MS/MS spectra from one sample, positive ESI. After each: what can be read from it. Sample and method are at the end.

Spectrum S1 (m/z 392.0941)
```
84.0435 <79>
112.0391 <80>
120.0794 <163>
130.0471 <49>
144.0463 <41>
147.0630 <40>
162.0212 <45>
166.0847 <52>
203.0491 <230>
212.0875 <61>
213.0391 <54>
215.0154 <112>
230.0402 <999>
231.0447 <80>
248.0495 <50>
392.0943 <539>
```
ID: Ion C16H19NNaO9+, likely [M+Na]+ of C16H19NO9; structure open. tR 0.6 min.
Annotated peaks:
84.0435 = C4H6NO+
112.0391 = C5H6NO2+
120.0794 = C8H10N+
147.0630 = C6H11O4+
166.0847 = C9H12NO2+
230.0402 = C10H9NNaO4+
248.0495 = C10H11NNaO5+
392.0943 = C16H19NNaO9+ (precursor)
Ranked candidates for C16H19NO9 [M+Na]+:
15% O=C(O)CC1(OC2OC(CO)C(O)C(O)C2O)C(=O)Nc2ccccc21
85% not listed

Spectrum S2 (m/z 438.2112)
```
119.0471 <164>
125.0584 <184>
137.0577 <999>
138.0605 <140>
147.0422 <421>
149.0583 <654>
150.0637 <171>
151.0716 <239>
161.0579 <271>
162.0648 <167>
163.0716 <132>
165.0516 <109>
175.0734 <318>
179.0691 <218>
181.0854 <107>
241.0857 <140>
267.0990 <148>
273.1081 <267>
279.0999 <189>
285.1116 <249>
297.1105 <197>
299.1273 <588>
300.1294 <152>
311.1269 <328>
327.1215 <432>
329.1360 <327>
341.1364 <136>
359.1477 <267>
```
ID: Ion C22H32NO8+, likely [M+NH4]+ of C22H28O8; structure open. tR 2.8 min.
Annotated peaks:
119.0471 = C8H7O+
125.0584 = C7H9O2+
137.0577 = C8H9O2+
147.0422 = C9H7O2+
149.0583 = C9H9O2+
161.0579 = C10H9O2+
163.0716 = C10H11O2+
165.0516 = C9H9O3+
175.0734 = C11H11O2+
179.0691 = C10H11O3+
181.0854 = C10H13O3+
273.1081 = C16H17O4+
311.1269 = C19H19O4+
327.1215 = C19H19O5+
329.1360 = C19H21O5+
341.1364 = C20H21O5+ loss of C2H11NO3
359.1477 = C20H23O6+ loss of C2H9NO2

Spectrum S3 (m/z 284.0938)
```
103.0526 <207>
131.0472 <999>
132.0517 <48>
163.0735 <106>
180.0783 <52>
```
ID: Ion formula C13H18NO4S+; adduct and structure open. Class: Carboxylic acids and derivatives. tR 2.9 min.
Annotated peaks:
103.0526 = C8H7+
131.0472 = C9H7O+
163.0735 = C10H11O2+
180.0783 = C13H10N+

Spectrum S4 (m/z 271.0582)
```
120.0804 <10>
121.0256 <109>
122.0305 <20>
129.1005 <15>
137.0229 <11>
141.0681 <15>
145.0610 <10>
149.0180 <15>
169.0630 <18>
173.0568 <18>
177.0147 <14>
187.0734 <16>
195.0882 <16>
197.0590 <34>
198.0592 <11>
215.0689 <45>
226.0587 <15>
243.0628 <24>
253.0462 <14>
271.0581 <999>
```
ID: Formula C15H10O5, ion [M+H]+. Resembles Pelargonidin ([O-]c1cc2c(O)cc(O)cc2[o+]c1-c1ccc(O)cc1) but not peak for peak; possibly an isomer. tR 3.2 min.
Annotated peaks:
121.0256 = C7H5O2+
141.0681 = C11H9+
169.0630 = C12H9O+
173.0568 = C11H9O2+ loss of C4H2O3
197.0590 = C13H9O2+ loss of C2H2O3
215.0689 = C13H11O3+ loss of C2O2
243.0628 = C14H11O4+ loss of CO
271.0581 = C15H11O5+ (precursor)

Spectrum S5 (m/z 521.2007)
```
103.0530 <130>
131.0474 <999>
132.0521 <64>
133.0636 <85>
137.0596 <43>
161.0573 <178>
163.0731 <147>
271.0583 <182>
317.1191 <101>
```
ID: Ion formula C26H33O11+; adduct and structure open. tR 1.3 min.
Annotated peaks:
103.0530 = C8H7+
131.0474 = C9H7O+
133.0636 = C9H9O+
137.0596 = C8H9O2+
161.0573 = C10H9O2+
163.0731 = C10H11O2+
271.0583 = C15H11O5+
317.1191 = C14H21O8+

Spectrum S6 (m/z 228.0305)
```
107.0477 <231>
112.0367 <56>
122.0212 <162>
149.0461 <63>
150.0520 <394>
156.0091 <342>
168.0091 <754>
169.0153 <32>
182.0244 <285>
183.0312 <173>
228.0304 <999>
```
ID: Ion C9H10NO4S+, likely [M+H]+ of C9H9NO4S; structure open. tR 0.6 min.
Annotated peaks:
107.0477 = C7H7O+
112.0367 = C5H6NO2+
122.0212 = C6H4NO2+
150.0520 = C8H8NO2+ loss of CH2O2S
156.0091 = C6H6NO2S+ loss of C3H4O2
168.0091 = C7H6NO2S+ loss of C2H4O2
182.0244 = C8H8NO2S+ loss of CH2O2
228.0304 = C9H10NO4S+ (precursor)
Ranked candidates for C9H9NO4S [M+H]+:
18% O=C(O)C1CSc2cc(O)c(O)cc2N1 (in silico)
3% O=C(O)C1CSc2c(O)ccc(O)c2N1 (in silico)
79% not listed

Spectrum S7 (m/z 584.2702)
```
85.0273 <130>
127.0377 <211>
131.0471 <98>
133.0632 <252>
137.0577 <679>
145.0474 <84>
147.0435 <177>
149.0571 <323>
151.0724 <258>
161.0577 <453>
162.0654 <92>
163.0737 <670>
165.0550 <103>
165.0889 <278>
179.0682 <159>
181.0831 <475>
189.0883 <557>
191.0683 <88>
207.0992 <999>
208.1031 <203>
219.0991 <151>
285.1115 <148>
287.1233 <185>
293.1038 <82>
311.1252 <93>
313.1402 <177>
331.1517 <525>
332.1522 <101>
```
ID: Ion C28H42NO12+, likely [M+NH4]+ of C28H38O12; structure open. tR 3.4 min.
Annotated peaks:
85.0273 = C4H5O2+
127.0377 = C6H7O3+
131.0471 = C9H7O+
133.0632 = C9H9O+
137.0577 = C8H9O2+
145.0474 = C6H9O4+
147.0435 = C9H7O2+
149.0571 = C9H9O2+
151.0724 = C9H11O2+
161.0577 = C10H9O2+
163.0737 = C10H11O2+
165.0889 = C10H13O2+
179.0682 = C10H11O3+
181.0831 = C10H13O3+
189.0883 = C12H13O2+
191.0683 = C11H11O3+
207.0992 = C12H15O3+
219.0991 = C13H15O3+
287.1233 = C17H19O4+
311.1252 = C19H19O4+
313.1402 = C19H21O4+
331.1517 = C19H23O5+

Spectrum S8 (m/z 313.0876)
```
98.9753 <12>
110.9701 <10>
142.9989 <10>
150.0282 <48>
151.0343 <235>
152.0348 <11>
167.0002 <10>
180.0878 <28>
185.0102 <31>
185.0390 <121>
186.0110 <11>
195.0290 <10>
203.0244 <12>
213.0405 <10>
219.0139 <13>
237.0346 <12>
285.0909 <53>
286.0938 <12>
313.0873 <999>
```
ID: Ion C12H18NaO8+, likely [M+Na]+ of C12H18O8; structure open. tR 0.7 min.
Annotated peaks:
151.0343 = C6H8NaO3+
185.0390 = C6H10NaO5+
285.0909 = C11H18NaO7+ loss of CO
313.0873 = C12H18NaO8+ (precursor)
Ranked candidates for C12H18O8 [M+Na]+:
46% 2,5-dimethyl-4-hydroxy-3(2H)-furanone beta-glucopyranoside, CC1=C(OC2OC(CO)C(O)C(O)C2O)C(=O)C(C)O1
4% CC1=C(OC2OC(CO)C(O)C(O)C2O)OC(C)C1=O
50% not listed

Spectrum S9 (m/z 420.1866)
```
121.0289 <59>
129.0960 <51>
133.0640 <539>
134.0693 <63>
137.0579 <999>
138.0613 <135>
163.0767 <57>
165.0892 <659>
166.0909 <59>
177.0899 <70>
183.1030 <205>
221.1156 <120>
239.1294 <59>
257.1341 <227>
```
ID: Ion formula C18H30NO10+; adduct and structure open. tR 3.1 min.
Annotated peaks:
121.0289 = C7H5O2+
133.0640 = C9H9O+
137.0579 = C8H9O2+
165.0892 = C10H13O2+
177.0899 = C11H13O2+
221.1156 = C13H17O3+
257.1341 = C13H21O5+

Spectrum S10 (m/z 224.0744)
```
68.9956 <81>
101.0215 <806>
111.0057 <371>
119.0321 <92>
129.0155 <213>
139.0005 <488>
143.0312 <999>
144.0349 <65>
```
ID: Ion C7H14NO7+, likely [M+NH4]+ of C7H10O7; structure open. tR 0.5 min.
Annotated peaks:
68.9956 = C3HO2+
101.0215 = C4H5O3+
111.0057 = C5H3O3+
119.0321 = C4H7O4+
129.0155 = C5H5O4+ loss of C2H9NO3
143.0312 = C6H7O4+ loss of CH7NO3
Ranked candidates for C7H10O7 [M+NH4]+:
27% 3-Hydroxy-3-(methoxycarbonyl)pentanedioic acid, COC(=O)C(O)(CC(=O)O)CC(=O)O
7% 2-hydroxy-2-(2-methoxy-2-oxoethyl)butanedioic acid, COC(=O)CC(O)(CC(=O)O)C(=O)O
66% not listed

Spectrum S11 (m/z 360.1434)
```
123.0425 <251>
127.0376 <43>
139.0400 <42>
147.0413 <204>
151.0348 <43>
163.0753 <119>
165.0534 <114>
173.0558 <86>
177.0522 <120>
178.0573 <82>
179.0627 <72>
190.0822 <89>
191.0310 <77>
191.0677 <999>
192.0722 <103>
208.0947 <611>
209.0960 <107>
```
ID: Ion C19H22NO6+, likely [M+H]+ of C19H21NO6; structure open. tR 2.9 min.
Annotated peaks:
123.0425 = C7H7O2+
127.0376 = C6H7O3+
147.0413 = C9H7O2+
163.0753 = C10H11O2+
165.0534 = C9H9O3+
173.0558 = C11H9O2+
177.0522 = C10H9O3+
190.0822 = C11H12NO2+
191.0310 = C10H7O4+
191.0677 = C11H11O3+
208.0947 = C11H14NO3+
Ranked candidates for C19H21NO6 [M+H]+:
12% Oc1ccc(C2Oc3cc(O)c(C4CCCN4)c(O)c3CC2O)cc1O (in silico)
3% Oc1ccc(C2Oc3c(c(O)cc(O)c3C3CCCN3)CC2O)cc1O (in silico)
85% not listed

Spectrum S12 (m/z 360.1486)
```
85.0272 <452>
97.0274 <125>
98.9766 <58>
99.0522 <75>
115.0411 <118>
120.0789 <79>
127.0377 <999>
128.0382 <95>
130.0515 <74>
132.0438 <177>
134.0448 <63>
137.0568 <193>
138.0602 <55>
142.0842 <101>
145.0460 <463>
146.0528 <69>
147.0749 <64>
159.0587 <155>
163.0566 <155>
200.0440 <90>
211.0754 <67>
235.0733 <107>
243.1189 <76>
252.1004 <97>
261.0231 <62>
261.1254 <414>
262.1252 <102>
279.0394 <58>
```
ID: Ion formula C12H26NO11+; adduct and structure open. tR 0.6 min.
Annotated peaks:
85.0272 = C4H5O2+
97.0274 = C5H5O2+
127.0377 = C6H7O3+
137.0568 = C8H9O2+
145.0460 = C6H9O4+
163.0566 = C6H11O5+
262.1252 = C11H20NO6+ loss of CH6O5

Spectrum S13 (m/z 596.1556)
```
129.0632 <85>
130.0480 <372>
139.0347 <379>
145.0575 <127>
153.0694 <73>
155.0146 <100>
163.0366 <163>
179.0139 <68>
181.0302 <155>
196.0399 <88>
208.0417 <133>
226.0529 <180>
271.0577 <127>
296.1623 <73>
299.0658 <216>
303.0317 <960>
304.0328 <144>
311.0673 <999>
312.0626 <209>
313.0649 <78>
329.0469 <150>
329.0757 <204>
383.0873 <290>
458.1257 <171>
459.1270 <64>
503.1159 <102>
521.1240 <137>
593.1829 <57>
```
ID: Ion C25H30N3O12S+, likely [M+H]+ of C25H29N3O12S; structure open. Class: Carboxylic acids and derivatives. tR 1.2 min.
Annotated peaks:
129.0632 = C5H9N2O2+
130.0480 = C5H8NO3+
139.0347 = C2H7N2O5+
145.0575 = C5H9N2O3+
155.0146 = C7H7O2S+
163.0366 = C9H7O3+
179.0139 = C9H7O2S+
196.0399 = C9H10NO2S+
Ranked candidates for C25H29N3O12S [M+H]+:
9% NC(CCC(=O)NC(CSc1c(C2Oc3cc(O)cc(O)c3CC2O)ccc(O)c1O)C(=O)NCC(=O)O)C(=O)O (in silico)
6% NC(CCC(=O)NC(CSc1cc(C2Oc3cc(O)cc(O)c3CC2O)cc(O)c1O)C(=O)NCC(=O)O)C(=O)O (in silico)
85% not listed

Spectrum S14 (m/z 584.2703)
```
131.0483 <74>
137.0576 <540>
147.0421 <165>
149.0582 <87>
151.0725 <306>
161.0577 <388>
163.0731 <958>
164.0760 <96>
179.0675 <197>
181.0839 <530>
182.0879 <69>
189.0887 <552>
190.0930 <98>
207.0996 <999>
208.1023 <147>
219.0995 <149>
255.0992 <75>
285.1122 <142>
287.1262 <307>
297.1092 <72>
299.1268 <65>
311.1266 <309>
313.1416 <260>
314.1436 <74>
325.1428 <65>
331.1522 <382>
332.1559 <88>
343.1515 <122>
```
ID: Ion formula C28H42NO12+; adduct and structure open. tR 2.9 min.
Annotated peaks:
131.0483 = C9H7O+
137.0576 = C8H9O2+
147.0421 = C9H7O2+
149.0582 = C9H9O2+
151.0725 = C9H11O2+
161.0577 = C10H9O2+
163.0731 = C10H11O2+
179.0675 = C10H11O3+
181.0839 = C10H13O3+
189.0887 = C12H13O2+
207.0996 = C12H15O3+
219.0995 = C13H15O3+
255.0992 = C16H15O3+
287.1262 = C17H19O4+
297.1092 = C18H17O4+
313.1416 = C19H21O4+
325.1428 = C13H25O9+
343.1515 = C20H23O5+

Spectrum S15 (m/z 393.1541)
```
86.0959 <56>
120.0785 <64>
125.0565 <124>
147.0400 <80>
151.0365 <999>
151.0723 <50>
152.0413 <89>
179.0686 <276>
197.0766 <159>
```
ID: Ion formula C20H25O8+; adduct and structure open. tR 2.9 min.
Annotated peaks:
125.0565 = C7H9O2+
151.0365 = C8H7O3+
151.0723 = C9H11O2+
179.0686 = C10H11O3+
197.0766 = C10H13O4+
Ranked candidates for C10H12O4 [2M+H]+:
30% beta-Hydroxypropiovanillone, COc1cc(C(=O)CCO)ccc1O
70% not listed

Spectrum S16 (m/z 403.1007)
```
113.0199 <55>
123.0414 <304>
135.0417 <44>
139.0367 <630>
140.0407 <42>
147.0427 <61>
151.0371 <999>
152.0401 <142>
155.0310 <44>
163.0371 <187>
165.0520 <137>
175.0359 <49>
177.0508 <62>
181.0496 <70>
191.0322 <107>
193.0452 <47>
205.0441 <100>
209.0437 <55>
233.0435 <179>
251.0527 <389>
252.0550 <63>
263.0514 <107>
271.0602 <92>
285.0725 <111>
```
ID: Ion C20H19O9+, likely [M+H]+ of C20H18O9; structure open. tR 3.1 min.
Annotated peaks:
123.0414 = C7H7O2+
135.0417 = C8H7O2+
139.0367 = C7H7O3+
147.0427 = C9H7O2+
151.0371 = C8H7O3+
155.0310 = C7H7O4+
163.0371 = C9H7O3+
165.0520 = C9H9O3+
175.0359 = C10H7O3+
177.0508 = C10H9O3+
181.0496 = C9H9O4+
191.0322 = C10H7O4+
193.0452 = C10H9O4+
209.0437 = C10H9O5+
233.0435 = C12H9O5+
251.0527 = C12H11O6+
263.0514 = C13H11O6+
271.0602 = C15H11O5+
285.0725 = C16H13O5+
Ranked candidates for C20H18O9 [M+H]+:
15% O=C1COC(Cc2c(O)cc(O)c3c2OC(c2ccc(O)c(O)c2)C(O)C3)=C1O
10% O=C1COC(Cc2c(O)cc3c(c2O)CC(O)C(c2ccc(O)c(O)c2)O3)=C1O
75% not listed

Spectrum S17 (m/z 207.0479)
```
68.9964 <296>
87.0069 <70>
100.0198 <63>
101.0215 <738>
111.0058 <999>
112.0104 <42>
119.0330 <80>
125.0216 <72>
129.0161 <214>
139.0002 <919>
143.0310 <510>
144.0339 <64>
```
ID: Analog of Citric acid (O=C(O)CC(O)(CC(=O)O)C(=O)O); mass difference +14.0157, +CH2. So [M+H]+ of C7H10O7. The link is tentative. tR 0.4 min.
Annotated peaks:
68.9964 = C3HO2+
87.0069 = C3H3O3+
101.0215 = C4H5O3+
111.0058 = C5H3O3+ loss of C2H8O4
125.0216 = C6H5O3+ loss of CH6O4
129.0161 = C5H5O4+ loss of C2H6O3
143.0310 = C6H7O4+ loss of CH2O2 + H2O

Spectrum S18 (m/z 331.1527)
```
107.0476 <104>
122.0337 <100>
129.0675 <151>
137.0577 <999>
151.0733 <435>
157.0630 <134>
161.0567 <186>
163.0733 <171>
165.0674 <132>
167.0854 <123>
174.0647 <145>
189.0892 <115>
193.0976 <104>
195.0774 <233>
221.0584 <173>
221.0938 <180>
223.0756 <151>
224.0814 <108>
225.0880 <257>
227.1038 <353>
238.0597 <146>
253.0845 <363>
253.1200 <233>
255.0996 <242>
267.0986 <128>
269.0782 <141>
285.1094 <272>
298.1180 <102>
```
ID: Ion formula C19H23O5+; adduct and structure open. tR 3.4 min.
Annotated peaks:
107.0476 = C7H7O+
129.0675 = C10H9+
137.0577 = C8H9O2+
151.0733 = C9H11O2+
157.0630 = C11H9O+
161.0567 = C10H9O2+
163.0733 = C10H11O2+
165.0674 = C13H9+
167.0854 = C13H11+
189.0892 = C12H13O2+
193.0976 = C15H13+
195.0774 = C14H11O+
221.0938 = C16H13O+
225.0880 = C15H13O2+
227.1038 = C15H15O2+
253.0845 = C16H13O3+ loss of C3H10O2
253.1200 = C17H17O2+ loss of C2H6O3
255.0996 = C16H15O3+ loss of C3H8O2
267.0986 = C17H15O3+ loss of C2H8O2
269.0782 = C16H13O4+ loss of C3H10O
285.1094 = C17H17O4+ loss of C2H6O

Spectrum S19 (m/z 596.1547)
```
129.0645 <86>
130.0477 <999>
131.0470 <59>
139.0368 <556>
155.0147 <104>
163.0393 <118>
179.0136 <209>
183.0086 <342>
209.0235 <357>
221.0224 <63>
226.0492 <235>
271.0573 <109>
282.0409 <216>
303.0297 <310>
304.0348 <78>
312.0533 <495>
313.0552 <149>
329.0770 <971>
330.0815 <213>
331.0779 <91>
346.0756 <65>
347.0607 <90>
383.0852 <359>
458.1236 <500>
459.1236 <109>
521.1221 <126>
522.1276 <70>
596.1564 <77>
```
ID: Ion C25H30N3O12S+, likely [M+H]+ of C25H29N3O12S; structure open. tR 2.0 min.
Annotated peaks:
129.0645 = C5H9N2O2+
130.0477 = C5H8NO3+
131.0470 = C9H7O+
139.0368 = C7H7O3+
155.0147 = C7H7O2S+
179.0136 = C9H7O2S+
183.0086 = C8H7O3S+
209.0235 = C10H9O3S+
Ranked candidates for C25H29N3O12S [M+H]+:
8% NC(CCC(=O)NC(CSc1cc(C2Oc3cc(O)cc(O)c3CC2O)cc(O)c1O)C(=O)NCC(=O)O)C(=O)O (in silico)
7% NC(CCC(=O)NC(CSc1c(C2Oc3cc(O)cc(O)c3CC2O)ccc(O)c1O)C(=O)NCC(=O)O)C(=O)O (in silico)
85% not listed

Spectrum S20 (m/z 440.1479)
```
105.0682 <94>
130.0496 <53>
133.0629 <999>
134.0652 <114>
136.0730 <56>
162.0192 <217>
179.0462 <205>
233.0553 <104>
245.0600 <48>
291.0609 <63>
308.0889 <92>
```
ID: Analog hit: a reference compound | COc1cc(CNC(CCC(=O)NC(CS)C(=O)NCC(=O)O)C(=O)O)cc(OC)c1O | [M+H]+ | delta -34.0055 | -H2O2. Ion C19H26N3O7S+, neutral C19H25N3O7S. Suggests H2O2 fewer. The scaffold is a hypothesis. tR 3.4 min.
Annotated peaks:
130.0496 = C5H8NO3+
133.0629 = C9H9O+
162.0192 = C5H8NO3S+

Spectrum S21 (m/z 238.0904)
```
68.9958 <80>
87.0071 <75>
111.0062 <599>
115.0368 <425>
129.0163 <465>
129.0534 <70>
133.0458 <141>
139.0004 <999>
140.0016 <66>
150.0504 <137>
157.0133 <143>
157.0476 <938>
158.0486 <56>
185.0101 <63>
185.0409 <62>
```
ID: Ion C8H16NO7+, likely [M+NH4]+ of C8H12O7; structure open. tR 0.9 min.
Annotated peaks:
68.9958 = C3HO2+
87.0071 = C3H3O3+
111.0062 = C5H3O3+
115.0368 = C5H7O3+
129.0163 = C5H5O4+
129.0534 = C6H9O3+
157.0133 = C6H5O5+ loss of C2H11NO2
157.0476 = C7H9O4+ loss of CH7NO3
185.0409 = C8H9O5+ loss of 2 H2O + NH3
Ranked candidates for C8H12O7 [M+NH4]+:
24% 2-(2-ethoxy-2-oxoethyl)-2-hydroxybutanedioic acid, CCOC(=O)CC(O)(CC(=O)O)C(=O)O
6% 3-ethoxycarbonyl-3-hydroxypentanedioic acid, CCOC(=O)C(O)(CC(=O)O)CC(=O)O
70% not listed

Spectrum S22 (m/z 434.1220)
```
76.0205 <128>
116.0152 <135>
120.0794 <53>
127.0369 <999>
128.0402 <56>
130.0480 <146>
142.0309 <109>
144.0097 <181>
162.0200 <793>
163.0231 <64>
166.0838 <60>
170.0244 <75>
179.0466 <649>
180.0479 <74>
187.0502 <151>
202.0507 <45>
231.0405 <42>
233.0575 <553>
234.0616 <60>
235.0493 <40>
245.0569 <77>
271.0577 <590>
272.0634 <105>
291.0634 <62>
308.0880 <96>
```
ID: Ion C16H24N3O9S+, likely [M+H]+ of C16H23N3O9S; structure open. tR 0.5 min.
Annotated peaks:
76.0205 = C2H6NS+
116.0152 = C4H6NOS+
120.0794 = C8H10N+
127.0369 = C6H7O3+
130.0480 = C5H8NO3+
142.0309 = C6H8NOS+
144.0097 = C5H6NO2S+
162.0200 = C5H8NO3S+
166.0838 = C9H12NO2+
170.0244 = C7H8NO2S+
202.0507 = C8H12NO3S+
231.0405 = C8H11N2O4S+

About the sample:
Source given for the study: food metagenome
Acquired on: maXis
Preparation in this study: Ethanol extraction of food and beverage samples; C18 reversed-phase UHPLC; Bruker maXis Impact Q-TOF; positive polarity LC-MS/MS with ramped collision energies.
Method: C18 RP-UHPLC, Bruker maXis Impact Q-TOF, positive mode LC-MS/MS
Material: food and beverage
Extract: ethanol
Data set: Global Foodomics dataset 3500
